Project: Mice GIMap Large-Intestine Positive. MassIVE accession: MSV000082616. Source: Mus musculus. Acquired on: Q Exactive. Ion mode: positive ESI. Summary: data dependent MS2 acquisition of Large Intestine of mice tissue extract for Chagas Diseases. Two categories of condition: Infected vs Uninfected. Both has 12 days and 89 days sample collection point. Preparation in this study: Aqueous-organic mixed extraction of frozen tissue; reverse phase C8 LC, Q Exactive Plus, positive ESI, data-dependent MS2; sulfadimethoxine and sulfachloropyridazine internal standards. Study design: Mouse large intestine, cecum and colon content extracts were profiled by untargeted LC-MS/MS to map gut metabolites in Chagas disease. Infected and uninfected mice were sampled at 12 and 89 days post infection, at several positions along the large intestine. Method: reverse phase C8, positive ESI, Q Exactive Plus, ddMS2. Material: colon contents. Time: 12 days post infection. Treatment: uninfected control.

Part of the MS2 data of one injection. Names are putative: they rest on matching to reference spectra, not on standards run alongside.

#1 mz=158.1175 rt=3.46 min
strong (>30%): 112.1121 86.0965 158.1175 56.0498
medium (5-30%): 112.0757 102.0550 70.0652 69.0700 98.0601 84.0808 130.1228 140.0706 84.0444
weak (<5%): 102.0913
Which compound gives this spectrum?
Likely formula C8H15NO2 ([M+H]+, ion C8H16NO2+). Class: Carboxylic acids and derivatives. Estimated probability 0.88.
Possible structures for C8H15NO2 [M+H]+ (probability): 0.13 2-(ethenylamino)-4-methylpentanoic acid, C=CNC(CC(C)C)C(=O)O; 0.04 2-methyl-4-(2-methylpropyl)-1,3-oxazolidin-5-one, CC(C)CC1NC(C)OC1=O; 0.83 not listed
Peaks: 158.1175 = C8H16NO2+ precursor; 130.1228 = C7H16NO+; 112.1121 = C7H14N+; 112.0757 = C6H10NO+; 102.0913 = C5H12NO+; 102.0550 = C4H8NO2+; 98.0601 = C5H8NO+; 86.0965 = C5H12N+; 84.0808 = C5H10N+; 84.0444 = C4H6NO+; 70.0652 = C4H8N+; 69.0700 = C5H9+; 56.0498 = C3H6N+

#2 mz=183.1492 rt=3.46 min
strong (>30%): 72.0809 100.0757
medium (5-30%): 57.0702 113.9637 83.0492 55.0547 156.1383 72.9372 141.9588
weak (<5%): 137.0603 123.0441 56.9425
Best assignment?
Ion formula C10H19N2O+; adduct and structure open. Estimated probability 1.00.
Peaks: 156.1383 = C9H18NO+; 100.0757 = C5H10NO+; 83.0492 = C5H7O+; 72.0809 = C4H10N+; 57.0702 = C4H9+; 55.0547 = C4H7+

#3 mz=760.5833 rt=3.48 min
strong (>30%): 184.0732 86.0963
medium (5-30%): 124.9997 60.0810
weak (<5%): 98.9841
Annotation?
Level 3: PC 34:1 | C42H82NO8P | [M+H]+.
Peaks: 184.0732 = C5H15NO4P+; 124.9997 = C2H6O4P+; 98.9841 = H4O4P+; 86.0963 = C5H12N+; 60.0810 = C3H10N+

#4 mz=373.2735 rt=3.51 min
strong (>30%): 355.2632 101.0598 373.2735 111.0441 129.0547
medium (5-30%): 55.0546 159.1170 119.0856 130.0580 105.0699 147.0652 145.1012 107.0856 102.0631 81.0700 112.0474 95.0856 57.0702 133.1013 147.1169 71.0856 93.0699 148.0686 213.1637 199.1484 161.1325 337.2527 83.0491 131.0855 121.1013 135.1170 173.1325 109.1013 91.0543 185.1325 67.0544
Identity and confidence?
Ion formula C24H37O3+; adduct and structure open. Class: Steroids and steroid derivatives. Estimated probability 1.00.
Peaks: 373.2735 = C24H37O3+ precursor; 355.2632 = C24H35O2+; 337.2527 = C24H33O+; 213.1637 = C16H21+; 199.1484 = C15H19+; 185.1325 = C14H17+; 173.1325 = C13H17+; 161.1325 = C12H17+; 159.1170 = C12H15+; 147.1169 = C11H15+; 145.1012 = C11H13+; 135.1170 = C10H15+; 133.1013 = C10H13+; 131.0855 = C10H11+; 129.0547 = C6H9O3+; 121.1013 = C9H13+; 119.0856 = C9H11+; 111.0441 = C6H7O2+; 109.1013 = C8H13+; 107.0856 = C8H11+; 105.0699 = C8H9+; 101.0598 = C5H9O2+; 95.0856 = C7H11+; 93.0699 = C7H9+; 91.0543 = C7H7+; 83.0491 = C5H7O+; 81.0700 = C6H9+; 71.0856 = C5H11+; 67.0544 = C5H7+; 57.0702 = C4H9+; 55.0546 = C4H7+

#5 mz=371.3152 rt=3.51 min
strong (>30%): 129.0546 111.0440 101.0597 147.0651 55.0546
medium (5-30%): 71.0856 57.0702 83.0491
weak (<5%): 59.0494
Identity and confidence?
Putatively Di(2-ethylhexyl) adipate (C22H42O4, [M+H]+): CCCCC(CC)COC(=O)CCCCC(=O)OCC(CC)CCCC.
Peaks: 147.0651 = C6H11O4+; 129.0546 = C6H9O3+; 111.0440 = C6H7O2+; 101.0597 = C5H9O2+; 83.0491 = C5H7O+; 71.0856 = C5H11+; 57.0702 = C4H9+; 55.0546 = C4H7+

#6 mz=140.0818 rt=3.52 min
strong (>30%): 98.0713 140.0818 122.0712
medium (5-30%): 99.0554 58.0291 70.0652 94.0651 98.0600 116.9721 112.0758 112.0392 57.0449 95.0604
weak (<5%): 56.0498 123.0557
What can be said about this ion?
Likely formula C6H9N3O ([M+H]+, ion C6H10N3O+). Estimated probability 0.82.
Peaks: 140.0818 = C6H10N3O+ precursor; 123.0557 = C6H7N2O+; 122.0712 = C6H8N3+; 99.0554 = C4H7N2O+; 98.0713 = C4H8N3+; 98.0600 = C5H8NO+; 95.0604 = C5H7N2+; 70.0652 = C4H8N+; 58.0291 = C2H4NO+; 57.0449 = C2H5N2+; 56.0498 = C3H6N+

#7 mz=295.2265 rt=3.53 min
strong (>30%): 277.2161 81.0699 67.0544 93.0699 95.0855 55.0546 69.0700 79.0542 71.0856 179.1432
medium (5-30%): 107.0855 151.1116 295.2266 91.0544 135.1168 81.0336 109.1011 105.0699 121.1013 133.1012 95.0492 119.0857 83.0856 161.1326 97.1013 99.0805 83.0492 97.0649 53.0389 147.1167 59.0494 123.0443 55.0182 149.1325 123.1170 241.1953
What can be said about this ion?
Ion formula C18H31O3+; adduct and structure open. Estimated probability 1.00.
Peaks: 295.2266 = C18H31O3+ precursor; 277.2161 = C18H29O2+; 241.1953 = C18H25+; 179.1432 = C12H19O+; 161.1326 = C12H17+; 151.1116 = C10H15O+; 149.1325 = C11H17+; 147.1167 = C11H15+; 135.1168 = C10H15+; 133.1012 = C10H13+; 123.1170 = C9H15+; 123.0443 = C7H7O2+; 121.1013 = C9H13+; 119.0857 = C9H11+; 109.1011 = C8H13+; 107.0855 = C8H11+; 105.0699 = C8H9+; 99.0805 = C6H11O+; 97.1013 = C7H13+; 97.0649 = C6H9O+; 95.0855 = C7H11+; 95.0492 = C6H7O+; 93.0699 = C7H9+; 91.0544 = C7H7+; 83.0856 = C6H11+; 83.0492 = C5H7O+; 81.0699 = C6H9+; 81.0336 = C5H5O+; 79.0542 = C6H7+; 71.0856 = C5H11+; 69.0700 = C5H9+; 67.0544 = C5H7+; 59.0494 = C3H7O+; 55.0546 = C4H7+; 55.0182 = C3H3O+; 53.0389 = C4H5+

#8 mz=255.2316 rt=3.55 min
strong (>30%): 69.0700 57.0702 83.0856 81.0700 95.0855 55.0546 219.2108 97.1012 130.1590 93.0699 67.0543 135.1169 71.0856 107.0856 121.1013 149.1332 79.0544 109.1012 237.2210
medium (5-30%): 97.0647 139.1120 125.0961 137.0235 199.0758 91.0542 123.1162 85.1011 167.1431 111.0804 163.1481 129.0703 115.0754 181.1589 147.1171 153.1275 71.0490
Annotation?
Ion formula C16H31O2+; adduct and structure open. Class: Fatty Acyls. Estimated probability 1.00.
Peaks: 237.2210 = C16H29O+; 219.2108 = C16H27+; 181.1589 = C12H21O+; 167.1431 = C11H19O+; 153.1275 = C10H17O+; 139.1120 = C9H15O+; 135.1169 = C10H15+; 125.0961 = C8H13O+; 123.1162 = C9H15+; 121.1013 = C9H13+; 115.0754 = C6H11O2+; 111.0804 = C7H11O+; 109.1012 = C8H13+; 107.0856 = C8H11+; 97.1012 = C7H13+; 97.0647 = C6H9O+; 95.0855 = C7H11+; 93.0699 = C7H9+; 91.0542 = C7H7+; 85.1011 = C6H13+; 83.0856 = C6H11+; 81.0700 = C6H9+; 79.0544 = C6H7+; 71.0856 = C5H11+; 71.0490 = C4H7O+; 69.0700 = C5H9+; 67.0543 = C5H7+; 57.0702 = C4H9+; 55.0546 = C4H7+

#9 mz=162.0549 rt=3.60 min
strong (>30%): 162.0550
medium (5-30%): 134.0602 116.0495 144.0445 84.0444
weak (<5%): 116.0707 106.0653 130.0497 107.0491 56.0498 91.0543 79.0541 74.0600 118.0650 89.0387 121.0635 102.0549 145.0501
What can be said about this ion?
Likely formula C9H7NO2 ([M+H]+, ion C9H8NO2+). Estimated probability 0.88.
Possible structures for C9H7NO2 [M+H]+ (probability): 0.10 2,8-Quinolinediol, O=c1ccc2cccc(O)c2[nH]1; 0.10 Quinoline-4,8-diol, Oc1ccnc2c(O)cccc12; 0.04 3-hydroxy-1H-quinolin-2-one, O=c1[nH]c2ccccc2cc1O; 0.04 4,6-Dihydroxyquinoline, O=c1cc[nH]c2ccc(O)cc12; 0.03 1,5-isoquinolinediol, O=c1[nH]ccc2c(O)cccc12; 0.69 not listed
Peaks: 162.0550 = C9H8NO2+ precursor; 144.0445 = C9H6NO+; 134.0602 = C8H8NO+; 118.0650 = C8H8N+; 116.0495 = C8H6N+; 107.0491 = C7H7O+; 106.0653 = C7H8N+; 91.0543 = C7H7+; 89.0387 = C7H5+; 79.0541 = C6H7+

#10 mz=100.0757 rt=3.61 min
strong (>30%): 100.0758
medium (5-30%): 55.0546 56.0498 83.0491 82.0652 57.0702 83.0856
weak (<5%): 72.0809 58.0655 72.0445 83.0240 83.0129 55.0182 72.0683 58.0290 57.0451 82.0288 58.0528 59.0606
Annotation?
Ion formula C5H10NO+; adduct and structure open. Estimated probability 1.00.
Peaks: 100.0758 = C5H10NO+ precursor; 83.0491 = C5H7O+; 82.0652 = C5H8N+; 72.0809 = C4H10N+; 72.0445 = C3H6NO+; 58.0655 = C3H8N+; 58.0290 = C2H4NO+; 57.0702 = C4H9+; 56.0498 = C3H6N+; 55.0546 = C4H7+; 55.0182 = C3H3O+

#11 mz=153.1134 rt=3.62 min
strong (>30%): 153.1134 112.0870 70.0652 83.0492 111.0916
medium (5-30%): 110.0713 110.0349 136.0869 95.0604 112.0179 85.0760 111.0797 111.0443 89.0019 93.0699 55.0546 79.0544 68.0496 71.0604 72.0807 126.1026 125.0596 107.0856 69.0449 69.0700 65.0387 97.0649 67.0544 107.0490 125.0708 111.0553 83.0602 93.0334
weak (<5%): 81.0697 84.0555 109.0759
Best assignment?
Ion formula C7H13N4+; adduct and structure open. Estimated probability 0.99.
Peaks: 153.1134 = C7H13N4+ precursor; 136.0869 = C7H10N3+; 126.1026 = C6H12N3+; 112.0870 = C5H10N3+; 111.0916 = C6H11N2+; 110.0713 = C5H8N3+; 109.0759 = C6H9N2+; 95.0604 = C5H7N2+; 85.0760 = C4H9N2+; 84.0555 = C3H6N3+; 83.0602 = C4H7N2+; 72.0807 = C4H10N+; 71.0604 = C3H7N2+; 70.0652 = C4H8N+; 69.0700 = C5H9+; 69.0449 = C3H5N2+; 68.0496 = C4H6N+; 67.0544 = C5H7+; 65.0387 = C5H5+; 55.0546 = C4H7+

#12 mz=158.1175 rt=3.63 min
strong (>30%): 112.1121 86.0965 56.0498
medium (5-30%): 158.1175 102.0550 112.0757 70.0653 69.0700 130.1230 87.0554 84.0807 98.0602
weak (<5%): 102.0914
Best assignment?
Likely formula C8H15NO2 ([M+H]+, ion C8H16NO2+). Estimated probability 0.88.
Possible structures for C8H15NO2 [M+H]+ (probability): 0.13 2-(ethenylamino)-4-methylpentanoic acid, C=CNC(CC(C)C)C(=O)O; 0.04 2-methyl-4-(2-methylpropyl)-1,3-oxazolidin-5-one, CC(C)CC1NC(C)OC1=O; 0.83 not listed
Peaks: 158.1175 = C8H16NO2+ precursor; 130.1230 = C7H16NO+; 112.1121 = C7H14N+; 112.0757 = C6H10NO+; 102.0914 = C5H12NO+; 102.0550 = C4H8NO2+; 98.0602 = C5H8NO+; 86.0965 = C5H12N+; 84.0807 = C5H10N+; 70.0653 = C4H8N+; 69.0700 = C5H9+; 56.0498 = C3H6N+
